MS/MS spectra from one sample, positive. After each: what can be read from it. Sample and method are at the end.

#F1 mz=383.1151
- BIG PEAKS: 203.0514 [C6H12NaO6+]
- MID-SIZE PEAKS: 110.0709, 204.0555, 214.0044
- SMALL PEAKS: 155.0921, 162.0547, 226.1223, 191.0756, 255.1297, 129.1024, 187.1028, 101.0755, 200.0377, 202.0617, 192.0248, 339.1358, 178.0213, 52.9864
Assignment: Ion formula C12H24NaO12+; adduct and structure open. RT 17 s.

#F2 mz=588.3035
- BIG PEAKS: 344.1792, 227.1005, 217.1342 [C13H17N2O+], 199.1078 [C9H15N2O3+]
- MID-SIZE PEAKS: 229.1167 [C10H17N2O4+], 245.1257, 345.1828, 491.2503 [C24H35N4O7+ (loss of C5H7NO)], 229.1523, 211.1449 [C11H19N2O2+], 263.1432 [C19H19O+], 213.1311, 477.2016 [C27H29N2O6+], 247.1253, 360.1991, 228.1060, 215.1381 [C10H19N2O3+], 186.1260 [C13H16N+]
Assignment: C29H42N5O8+; most likely C29H41N5O8 as [M+H]+. No structure assigned. RT 223 s.
Chance of each structure for C29H41N5O8 [M+H]+: 18% CC(C)C(NC(=O)C(CCC(=O)O)NC(=O)C1CCCN1C(=O)C(Cc1ccccc1)NC(=O)C1CCCN1)C(=O)O (in silico) | 3% CC(C)C(NC(=O)C(CCC(=O)O)NC(=O)C1CCCN1C(=O)C1CCCN1C(=O)C(N)Cc1ccccc1)C(=O)O (in silico) | 79% none of these

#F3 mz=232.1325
- BIG PEAKS: 159.0666, 158.0582 [C10H8NO+ (loss of C4H10O)], 186.0919 [C12H12NO+ (loss of C2H6O)]
- MID-SIZE PEAKS: 187.0960, 160.0738 [C10H10NO+ (loss of C4H8O)], 172.0757 [C11H10NO+ (loss of C3H8O)], 130.0651 [C9H8N+], 146.0608 [C9H8NO+ (loss of C5H10O)], 162.0527, 184.0715, 158.0938, 148.0723, 177.0480, 155.0665, 173.0747, 105.0349, 150.0722, 161.0681
Assignment: Ion formula C14H18NO2+; adduct and structure open. RT 284 s.

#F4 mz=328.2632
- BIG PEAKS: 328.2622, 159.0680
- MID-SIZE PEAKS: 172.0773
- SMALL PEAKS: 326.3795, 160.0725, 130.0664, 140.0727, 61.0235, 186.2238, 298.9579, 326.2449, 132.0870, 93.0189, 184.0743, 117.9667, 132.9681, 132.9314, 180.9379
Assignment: Ion formula C22H34NO+; adduct and structure open. RT 472 s.
Chance of each structure for C22H33NO [M+H]+: 32% 2-Tridecyl-1H-quinolin-4-one, CCCCCCCCCCCCCc1cc(=O)c2ccccc2[nH]1 | 6% 2-dodecyl-1-methylquinolin-4-one, CCCCCCCCCCCCc1cc(=O)c2ccccc2n1C | 62% none of these

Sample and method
Organism: Pseudomonas aeruginosa
Acquired on: maXis
Preparation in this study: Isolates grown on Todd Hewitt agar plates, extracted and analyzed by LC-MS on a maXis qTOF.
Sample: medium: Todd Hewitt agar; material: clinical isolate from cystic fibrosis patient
Title: CF Strains Todd Hewitt Agar
